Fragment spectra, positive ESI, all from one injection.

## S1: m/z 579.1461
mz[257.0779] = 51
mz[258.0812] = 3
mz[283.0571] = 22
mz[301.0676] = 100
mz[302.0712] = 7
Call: Ion formula C28H28NaO12+; adduct and structure open. (p = 0.97). It comes off at 211 s.
Peak assignments: 257.0779 C13H14NaO4+ | 283.0571 C14H12NaO5+ | 301.0676 C14H14NaO6+

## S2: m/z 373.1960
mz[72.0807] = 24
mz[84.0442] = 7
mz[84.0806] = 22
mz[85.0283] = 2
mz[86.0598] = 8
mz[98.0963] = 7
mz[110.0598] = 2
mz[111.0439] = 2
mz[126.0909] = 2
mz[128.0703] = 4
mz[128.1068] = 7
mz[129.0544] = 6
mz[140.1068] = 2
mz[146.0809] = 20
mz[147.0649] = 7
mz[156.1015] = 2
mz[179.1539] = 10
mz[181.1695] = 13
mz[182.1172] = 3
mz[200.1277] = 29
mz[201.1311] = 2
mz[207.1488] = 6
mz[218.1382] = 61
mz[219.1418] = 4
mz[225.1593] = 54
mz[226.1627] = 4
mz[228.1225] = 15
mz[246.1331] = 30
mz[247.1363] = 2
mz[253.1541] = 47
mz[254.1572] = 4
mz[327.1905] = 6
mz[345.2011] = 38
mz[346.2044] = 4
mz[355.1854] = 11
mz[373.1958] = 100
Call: Ion C17H29N2O7+, likely [M+H]+ of C17H28N2O7; structure open. (p = 0.85). It comes off at 184 s.
Peak assignments: 72.0807 C4H10N+ | 84.0442 C4H6NO+ | 84.0806 C5H10N+ | 86.0598 C4H8NO+ | 98.0963 C6H12N+ | 128.0703 C6H10NO2+ | 128.1068 C7H14NO+ | 129.0544 C6H9O3+ | 140.1068 C8H14NO+ | 146.0809 C6H12NO3+ | 147.0649 C6H11O4+ | 179.1539 C11H19N2+ | 181.1695 C11H21N2+ | 182.1172 C10H16NO2+ | 200.1277 C10H18NO3+ | 207.1488 C12H19N2O+ | 218.1382 C10H20NO4+ | 225.1593 C12H21N2O2+ | 228.1225 C11H18NO4+ | 246.1331 C11H20NO5+ | 253.1541 C13H21N2O3+ | 327.1905 C16H27N2O5+ (CH2O2 lost) | 345.2011 C16H29N2O6+ (CO lost) | 355.1854 C17H27N2O6+ (H2O lost) | 373.1958 C17H29N2O7+ precursor

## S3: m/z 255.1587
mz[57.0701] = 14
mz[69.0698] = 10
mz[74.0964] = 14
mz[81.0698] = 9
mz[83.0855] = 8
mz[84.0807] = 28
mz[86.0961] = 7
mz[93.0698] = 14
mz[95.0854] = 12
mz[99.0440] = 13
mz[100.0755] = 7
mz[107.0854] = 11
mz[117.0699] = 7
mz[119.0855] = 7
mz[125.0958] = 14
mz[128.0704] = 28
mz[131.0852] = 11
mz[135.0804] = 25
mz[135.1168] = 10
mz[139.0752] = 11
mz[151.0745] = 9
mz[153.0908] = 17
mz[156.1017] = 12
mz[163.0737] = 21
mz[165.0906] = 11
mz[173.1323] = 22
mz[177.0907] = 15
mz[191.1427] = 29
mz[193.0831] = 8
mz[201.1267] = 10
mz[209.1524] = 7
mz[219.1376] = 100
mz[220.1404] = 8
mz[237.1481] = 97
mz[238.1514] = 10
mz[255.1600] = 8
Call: Formula only (level 4): ion C14H23O4+; adduct uncertain. It comes off at 207 s.
Peak assignments: 57.0701 C4H9+ | 69.0698 C5H9+ | 81.0698 C6H9+ | 83.0855 C6H11+ | 93.0698 C7H9+ | 95.0854 C7H11+ | 99.0440 C5H7O2+ | 107.0854 C8H11+ | 117.0699 C9H9+ | 119.0855 C9H11+ | 125.0958 C8H13O+ | 131.0852 C10H11+ | 135.0804 C9H11O+ | 135.1168 C10H15+ | 139.0752 C8H11O2+ | 151.0745 C9H11O2+ | 153.0908 C9H13O2+ | 165.0906 C10H13O2+ (C4H10O2 lost) | 173.1323 C13H17+ (CH6O4 lost) | 177.0907 C11H13O2+ (C3H10O2 lost) | 191.1427 C13H19O+ (CH2O2 + H2O lost) | 201.1267 C14H17O+ (3 H2O lost) | 209.1524 C13H21O2+ (CH2O2 lost) | 219.1376 C14H19O2+ (2 H2O lost) | 237.1481 C14H21O3+ (H2O lost) | 255.1600 C14H23O4+ precursor

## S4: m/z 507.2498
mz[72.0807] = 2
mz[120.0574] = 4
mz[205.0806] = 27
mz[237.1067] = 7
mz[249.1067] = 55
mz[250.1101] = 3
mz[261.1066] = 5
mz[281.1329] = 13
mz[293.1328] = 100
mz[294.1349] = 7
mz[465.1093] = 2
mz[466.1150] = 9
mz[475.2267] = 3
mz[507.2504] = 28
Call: Unknown. It comes off at 203 s.

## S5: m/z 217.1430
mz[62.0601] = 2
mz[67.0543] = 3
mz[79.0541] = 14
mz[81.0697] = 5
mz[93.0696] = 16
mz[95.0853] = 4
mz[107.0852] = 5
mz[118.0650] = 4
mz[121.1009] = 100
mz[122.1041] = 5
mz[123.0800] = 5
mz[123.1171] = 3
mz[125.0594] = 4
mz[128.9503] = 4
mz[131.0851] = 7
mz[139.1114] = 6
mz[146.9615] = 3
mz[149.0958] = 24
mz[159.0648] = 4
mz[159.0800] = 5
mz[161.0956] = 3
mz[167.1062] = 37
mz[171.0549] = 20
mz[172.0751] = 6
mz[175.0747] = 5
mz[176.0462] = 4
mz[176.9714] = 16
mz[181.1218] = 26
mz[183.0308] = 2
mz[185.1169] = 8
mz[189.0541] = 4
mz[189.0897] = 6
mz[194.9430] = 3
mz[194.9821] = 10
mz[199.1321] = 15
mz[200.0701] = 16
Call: Ion C11H21O4+, likely [M+H]+ of C11H20O4; structure open. (p = 0.94). It comes off at 204 s.
Peak assignments: 79.0541 C6H7+ | 81.0697 C6H9+ | 93.0696 C7H9+ | 95.0853 C7H11+ | 107.0852 C8H11+ | 123.0800 C8H11O+ (C3H10O3 lost) | 131.0851 C10H11+ (CH10O4 lost) | 139.1114 C9H15O+ (C2H6O3 lost) | 149.0958 C10H13O+ (CH8O3 lost) | 159.0648 C7H11O4+ (C4H10 lost) | 167.1062 C10H15O2+ (CH6O2 lost) | 181.1218 C11H17O2+ (2 H2O lost) | 185.1169 C10H17O3+ (CH4O lost) | 199.1321 C11H19O3+ (H2O lost)

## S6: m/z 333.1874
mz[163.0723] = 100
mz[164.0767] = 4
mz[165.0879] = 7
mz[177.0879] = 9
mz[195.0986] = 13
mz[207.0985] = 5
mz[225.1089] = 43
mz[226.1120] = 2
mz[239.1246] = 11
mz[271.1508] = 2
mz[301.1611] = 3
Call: Ion C12H25N6O5+, likely [M+H]+ of C12H24N6O5; structure open. (p = 0.98). It comes off at 200 s.
Peak assignments: 163.0723 C6H7N6+ | 165.0879 C6H9N6+ | 177.0879 C7H9N6+ | 239.1246 C9H15N6O2+ (C3H10O3 lost)
Candidates for C12H24N6O5 [M+H]+, with the chance of each: 47% COCN(COC)c1nc(NCO)nc(N(COC)COC)n1 | 30% COCNc1nc(N(CO)COC)nc(N(COC)COC)n1 | 23% something else

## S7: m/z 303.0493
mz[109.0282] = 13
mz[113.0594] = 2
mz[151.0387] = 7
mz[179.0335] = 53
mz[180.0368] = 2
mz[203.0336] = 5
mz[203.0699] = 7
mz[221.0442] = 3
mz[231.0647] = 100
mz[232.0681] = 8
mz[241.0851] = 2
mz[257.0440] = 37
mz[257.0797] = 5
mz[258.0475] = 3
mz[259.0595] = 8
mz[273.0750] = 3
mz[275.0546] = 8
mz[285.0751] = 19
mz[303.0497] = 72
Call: Ion formula C15H11O7+; adduct and structure open. (p = 1.00). It comes off at 212 s.
Peak assignments: 109.0282 C6H5O2+ | 151.0387 C8H7O3+ | 179.0335 C9H7O4+ | 203.0336 C11H7O4+ | 203.0699 C12H11O3+ (C3O4 lost) | 231.0647 C13H11O4+ (C2O3 lost) | 257.0440 C14H9O5+ (CH2O2 lost) | 259.0595 C14H11O5+ (CO2 lost) | 275.0546 C14H11O6+ (CO lost) | 303.0497 C15H11O7+ precursor

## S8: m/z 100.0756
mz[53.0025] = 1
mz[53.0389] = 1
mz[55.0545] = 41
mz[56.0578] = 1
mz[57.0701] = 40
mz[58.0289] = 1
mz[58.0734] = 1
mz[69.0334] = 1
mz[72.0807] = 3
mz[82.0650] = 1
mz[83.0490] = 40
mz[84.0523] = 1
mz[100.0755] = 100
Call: Ion formula C5H10NO+; adduct and structure open. (p = 1.00). It comes off at 213 s.
Peak assignments: 55.0545 C4H7+ (CH3NO lost) | 57.0701 C4H9+ (HNCO lost) | 72.0807 C4H10N+ (CO lost) | 83.0490 C5H7O+ (NH3 lost) | 100.0755 C5H10NO+ precursor

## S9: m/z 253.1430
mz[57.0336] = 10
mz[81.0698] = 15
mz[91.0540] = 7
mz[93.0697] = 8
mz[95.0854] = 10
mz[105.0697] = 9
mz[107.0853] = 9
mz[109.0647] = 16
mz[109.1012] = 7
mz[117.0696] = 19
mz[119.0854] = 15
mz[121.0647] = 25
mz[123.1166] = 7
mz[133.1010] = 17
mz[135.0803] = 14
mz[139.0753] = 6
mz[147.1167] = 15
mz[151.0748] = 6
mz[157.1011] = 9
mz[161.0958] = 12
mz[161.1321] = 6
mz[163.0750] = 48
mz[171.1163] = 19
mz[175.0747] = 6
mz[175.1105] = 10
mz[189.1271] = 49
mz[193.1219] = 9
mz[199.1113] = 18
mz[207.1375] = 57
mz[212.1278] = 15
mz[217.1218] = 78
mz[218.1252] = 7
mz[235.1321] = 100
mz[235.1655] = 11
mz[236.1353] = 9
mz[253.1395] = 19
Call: Ion C14H21O4+, likely [M+H]+ of C14H20O4; structure open. (p = 0.97). It comes off at 208 s.
Peak assignments: 57.0336 C3H5O+ | 81.0698 C6H9+ | 91.0540 C7H7+ | 93.0697 C7H9+ | 95.0854 C7H11+ | 105.0697 C8H9+ | 107.0853 C8H11+ | 109.0647 C7H9O+ | 109.1012 C8H13+ | 117.0696 C9H9+ | 119.0854 C9H11+ | 121.0647 C8H9O+ | 123.1166 C9H15+ | 133.1010 C10H13+ | 135.0803 C9H11O+ | 139.0753 C8H11O2+ | 147.1167 C11H15+ | 151.0748 C9H11O2+ | 157.1011 C12H13+ (C2H8O4 lost) | 161.0958 C11H13O+ (C3H8O3 lost) | 161.1321 C12H17+ (C2H4O4 lost) | 163.0750 C10H11O2+ (C4H10O2 lost) | 171.1163 C13H15+ (CH6O4 lost) | 175.0747 C11H11O2+ (C3H10O2 lost) | 175.1105 C12H15O+ (C2H6O3 lost) | 189.1271 C13H17O+ (CH2O2 + H2O lost) | 193.1219 C12H17O2+ (C2H4O2 lost) | 199.1113 C14H15O+ (3 H2O lost) | 207.1375 C13H19O2+ (CH2O2 lost) | 217.1218 C14H17O2+ (2 H2O lost) | 235.1321 C14H19O3+ (H2O lost)

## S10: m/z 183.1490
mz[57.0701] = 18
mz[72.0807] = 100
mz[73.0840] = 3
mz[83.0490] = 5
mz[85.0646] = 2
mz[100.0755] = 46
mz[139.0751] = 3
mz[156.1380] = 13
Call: Ion formula C10H19N2O+; adduct and structure open. (p = 1.00). It comes off at 213 s.
Peak assignments: 57.0701 C4H9+ | 72.0807 C4H10N+ | 83.0490 C5H7O+ | 100.0755 C5H10NO+ (C5H9N lost) | 156.1380 C9H18NO+ (HCN lost)

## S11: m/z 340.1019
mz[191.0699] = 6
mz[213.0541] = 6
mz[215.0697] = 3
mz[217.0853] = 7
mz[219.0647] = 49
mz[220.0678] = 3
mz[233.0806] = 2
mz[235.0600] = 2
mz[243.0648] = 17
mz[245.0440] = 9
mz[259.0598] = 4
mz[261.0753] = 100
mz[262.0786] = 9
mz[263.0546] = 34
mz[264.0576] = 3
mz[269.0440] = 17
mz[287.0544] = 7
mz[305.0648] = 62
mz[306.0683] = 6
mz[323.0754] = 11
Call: Ion C15H18NO8+, likely [M+NH4]+ of C15H14O8; structure open. (p = 0.99). It comes off at 213 s.
Peak assignments: 191.0699 C11H11O3+ | 213.0541 C13H9O3+ | 217.0853 C13H13O3+ | 219.0647 C12H11O4+ | 243.0648 C14H11O4+ (CH7NO4 lost) | 245.0440 C13H9O5+ (C2H9NO3 lost) | 261.0753 C14H13O5+ (CH5NO3 lost) | 263.0546 C13H11O6+ (C2H7NO2 lost) | 269.0440 C15H9O5+ (H9NO3 lost) | 287.0544 C15H11O6+ (2 H2O + NH3 lost) | 305.0648 C15H13O7+ (H2O + NH3 lost) | 323.0754 C15H15O8+ (NH3 lost)
Candidates for C15H14O8 [M+NH4]+, with the chance of each: 30% COc1cc(O)c(C(=O)O)c(C2=CC(=O)OC2(C)CC(=O)O)c1 | 16% COc1cc(O)c2c(c1)C1(CC(=O)O)OC(=O)CC1(C)OC2=O | 14% COc1cc(O)c2c(c1)C(=CC(=O)O)C(C)(CC(=O)O)OC2=O | 6% COc1cc(O)c2c(c1)C1(CC(=O)OC1(C)CC(=O)O)OC2=O | 34% something else

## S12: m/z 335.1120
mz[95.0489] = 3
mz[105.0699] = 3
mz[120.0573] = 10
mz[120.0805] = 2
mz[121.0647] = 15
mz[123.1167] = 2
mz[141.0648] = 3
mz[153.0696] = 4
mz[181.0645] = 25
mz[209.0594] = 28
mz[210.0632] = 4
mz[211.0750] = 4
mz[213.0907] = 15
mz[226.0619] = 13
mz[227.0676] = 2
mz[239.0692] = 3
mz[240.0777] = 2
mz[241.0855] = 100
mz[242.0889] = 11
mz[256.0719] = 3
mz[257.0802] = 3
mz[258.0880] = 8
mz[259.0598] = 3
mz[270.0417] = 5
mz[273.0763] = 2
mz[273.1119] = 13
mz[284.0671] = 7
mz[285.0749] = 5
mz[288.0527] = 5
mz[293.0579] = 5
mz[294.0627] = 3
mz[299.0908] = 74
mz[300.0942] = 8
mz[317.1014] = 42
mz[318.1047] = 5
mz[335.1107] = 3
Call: Ion formula C17H19O7+; adduct and structure open. (p = 0.98). It comes off at 195 s.
Peak assignments: 121.0647 C8H9O+ | 181.0645 C13H9O+ | 209.0594 C14H9O2+ | 213.0907 C14H13O2+ | 226.0619 C14H10O3+• | 241.0855 C15H13O3+ (C2H6O4 lost) | 273.1119 C16H17O4+ (CH2O3 lost) | 285.0749 C16H13O5+ (CH6O2 lost) | 299.0908 C17H15O5+ (2 H2O lost) | 317.1014 C17H17O6+ (H2O lost) | 335.1107 C17H19O7+ precursor

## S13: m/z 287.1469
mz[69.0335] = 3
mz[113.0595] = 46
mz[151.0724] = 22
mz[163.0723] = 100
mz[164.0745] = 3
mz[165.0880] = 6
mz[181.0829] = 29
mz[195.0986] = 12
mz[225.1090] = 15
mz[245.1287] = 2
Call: Unknown. It comes off at 199 s.

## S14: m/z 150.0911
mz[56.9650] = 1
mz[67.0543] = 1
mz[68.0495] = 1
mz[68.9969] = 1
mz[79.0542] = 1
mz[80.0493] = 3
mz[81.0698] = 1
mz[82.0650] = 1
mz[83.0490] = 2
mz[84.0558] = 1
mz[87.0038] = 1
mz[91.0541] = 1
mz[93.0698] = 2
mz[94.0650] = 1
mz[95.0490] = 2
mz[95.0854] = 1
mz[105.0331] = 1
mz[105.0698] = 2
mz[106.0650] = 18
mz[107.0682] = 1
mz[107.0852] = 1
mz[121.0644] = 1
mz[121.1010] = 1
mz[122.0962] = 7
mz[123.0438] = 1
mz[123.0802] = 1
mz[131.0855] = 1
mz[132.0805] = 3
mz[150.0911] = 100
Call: Ion formula C9H12NO+; adduct and structure open. (p = 1.00). It comes off at 187 s.
Peak assignments: 67.0543 C5H7+ (C4H5NO lost) | 79.0542 C6H7+ (C3H5NO lost) | 80.0493 C5H6N+ (C4H6O lost) | 82.0650 C5H8N+ (C4H4O lost) | 83.0490 C5H7O+ (C4H5N lost) | 91.0541 C7H7+ (C2H5NO lost) | 93.0698 C7H9+ (C2H3NO lost) | 94.0650 C6H8N+ (C3H4O lost) | 95.0490 C6H7O+ (C3H5N lost) | 105.0698 C8H9+ (CH3NO lost) | 106.0650 C7H8N+ (C2H4O lost) | 107.0852 C8H11+ (HNCO lost) | 122.0962 C8H12N+ (CO lost) | 123.0802 C8H11O+ (HCN lost) | 132.0805 C9H10N+ (H2O lost) | 150.0911 C9H12NO+ precursor

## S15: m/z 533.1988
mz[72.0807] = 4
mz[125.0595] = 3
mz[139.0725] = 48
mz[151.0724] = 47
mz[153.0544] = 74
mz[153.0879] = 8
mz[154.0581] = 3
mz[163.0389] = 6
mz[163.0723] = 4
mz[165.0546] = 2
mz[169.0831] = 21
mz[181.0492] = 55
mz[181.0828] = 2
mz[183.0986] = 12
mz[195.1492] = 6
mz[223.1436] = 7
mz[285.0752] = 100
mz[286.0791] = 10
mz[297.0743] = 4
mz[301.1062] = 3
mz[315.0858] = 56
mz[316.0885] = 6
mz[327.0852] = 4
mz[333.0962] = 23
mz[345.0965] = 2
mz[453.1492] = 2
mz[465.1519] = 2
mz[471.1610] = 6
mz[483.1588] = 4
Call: Unassigned. It comes off at 213 s.

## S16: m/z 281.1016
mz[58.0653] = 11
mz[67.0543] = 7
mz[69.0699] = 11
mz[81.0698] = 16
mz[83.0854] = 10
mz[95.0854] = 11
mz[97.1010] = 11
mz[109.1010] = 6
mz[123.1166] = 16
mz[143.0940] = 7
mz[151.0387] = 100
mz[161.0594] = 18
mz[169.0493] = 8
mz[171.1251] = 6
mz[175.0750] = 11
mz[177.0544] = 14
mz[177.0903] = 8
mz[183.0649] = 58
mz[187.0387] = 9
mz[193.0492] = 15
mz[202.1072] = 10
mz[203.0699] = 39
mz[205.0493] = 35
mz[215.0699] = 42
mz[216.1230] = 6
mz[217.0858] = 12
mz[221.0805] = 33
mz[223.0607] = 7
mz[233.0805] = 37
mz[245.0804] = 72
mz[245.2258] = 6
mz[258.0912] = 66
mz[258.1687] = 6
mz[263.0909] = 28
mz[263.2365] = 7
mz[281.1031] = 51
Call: Ion C14H17O6+, likely [M+H]+ of C14H16O6; structure open. (p = 0.95). It comes off at 197 s.
Peak assignments: 67.0543 C5H7+ | 69.0699 C5H9+ | 81.0698 C6H9+ | 83.0854 C6H11+ | 95.0854 C7H11+ | 97.1010 C7H13+ | 109.1010 C8H13+ | 151.0387 C8H7O3+ | 161.0594 C10H9O2+ | 169.0493 C8H9O4+ | 175.0750 C11H11O2+ | 177.0544 C10H9O3+ | 177.0903 C11H13O2+ | 183.0649 C9H11O4+ (C5H6O2 lost) | 187.0387 C11H7O3+ (C3H10O3 lost) | 193.0492 C10H9O4+ (C4H8O2 lost) | 203.0699 C12H11O3+ (C2H6O3 lost) | 205.0493 C11H9O4+ (C3H8O2 lost) | 215.0699 C13H11O3+ (CH6O3 lost) | 217.0858 C13H13O3+ (CH2O2 + H2O lost) | 221.0805 C12H13O4+ (C2H4O2 lost) | 223.0607 C11H11O5+ (C3H6O lost) | 233.0805 C13H13O4+ (CH4O2 lost) | 245.0804 C14H13O4+ (2 H2O lost) | 263.0909 C14H15O5+ (H2O lost) | 281.1031 C14H17O6+ precursor
Candidates for C14H16O6 [M+H]+, with the chance of each: 21% CC(=O)CC(O)CC1Cc2cc(O)cc(O)c2C(=O)O1 | 3% Xestodecalactone C, CC1CC(O)CC(=O)c2c(O)cc(O)cc2CC(=O)O1 | 76% something else

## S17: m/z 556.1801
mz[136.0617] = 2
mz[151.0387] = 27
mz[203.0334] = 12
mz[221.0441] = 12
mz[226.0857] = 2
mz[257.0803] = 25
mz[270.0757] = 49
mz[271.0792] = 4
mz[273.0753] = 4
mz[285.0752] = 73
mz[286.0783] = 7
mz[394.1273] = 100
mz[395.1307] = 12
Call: Not annotated. It comes off at 197 s.

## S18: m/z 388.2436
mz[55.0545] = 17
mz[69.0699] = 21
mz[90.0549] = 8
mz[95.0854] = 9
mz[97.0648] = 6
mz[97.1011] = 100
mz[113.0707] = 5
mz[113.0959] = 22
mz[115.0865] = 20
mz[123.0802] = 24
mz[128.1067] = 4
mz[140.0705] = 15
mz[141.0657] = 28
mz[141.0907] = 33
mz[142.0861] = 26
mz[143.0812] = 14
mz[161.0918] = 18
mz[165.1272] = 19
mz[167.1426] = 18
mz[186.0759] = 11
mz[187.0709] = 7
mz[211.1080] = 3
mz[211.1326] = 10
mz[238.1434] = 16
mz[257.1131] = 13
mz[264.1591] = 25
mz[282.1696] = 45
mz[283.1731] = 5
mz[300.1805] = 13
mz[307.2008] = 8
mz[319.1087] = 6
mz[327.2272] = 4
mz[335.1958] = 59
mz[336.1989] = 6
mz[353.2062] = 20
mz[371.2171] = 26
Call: Ion C18H34N3O6+, likely [M+NH4]+ of C18H30N2O6; structure open. (p = 0.80). It comes off at 192 s.
Peak assignments: 55.0545 C4H7+ | 69.0699 C5H9+ | 90.0549 C3H8NO2+ | 95.0854 C7H11+ | 97.0648 C6H9O+ | 97.1011 C7H13+ | 113.0707 C5H9N2O+ | 113.0959 C7H13O+ | 115.0865 C5H11N2O+ | 123.0802 C8H11O+ | 128.1067 C7H14NO+ | 140.0705 C7H10NO2+ | 141.0657 C6H9N2O2+ | 141.0907 C8H13O2+ | 142.0861 C7H12NO2+ | 143.0812 C6H11N2O2+ | 161.0918 C6H13N2O3+ | 165.1272 C11H17O+ | 167.1426 C11H19O+ | 186.0759 C8H12NO4+ | 187.0709 C7H11N2O4+ | 211.1326 C12H19O3+ | 238.1434 C13H20NO3+ | 257.1131 C11H17N2O5+ | 264.1591 C15H22NO3+ | 282.1696 C15H24NO4+ | 300.1805 C15H26NO5+ (C3H8N2O lost) | 307.2008 C17H27N2O3+ (CH7NO3 lost) | 327.2272 C17H31N2O4+ (CH3NO2 lost) | 335.1958 C18H27N2O4+ (2 H2O + NH3 lost) | 353.2062 C18H29N2O5+ (H2O + NH3 lost) | 371.2171 C18H31N2O6+ (NH3 lost)

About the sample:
Sample origin: Alternaria
Instrument: Q Exactive
Study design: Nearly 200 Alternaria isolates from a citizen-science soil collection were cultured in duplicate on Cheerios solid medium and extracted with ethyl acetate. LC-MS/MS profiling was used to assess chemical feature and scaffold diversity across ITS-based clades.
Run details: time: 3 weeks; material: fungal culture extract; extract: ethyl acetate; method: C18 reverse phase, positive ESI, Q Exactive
Project: Chemical and Genetic Fungal Diversity
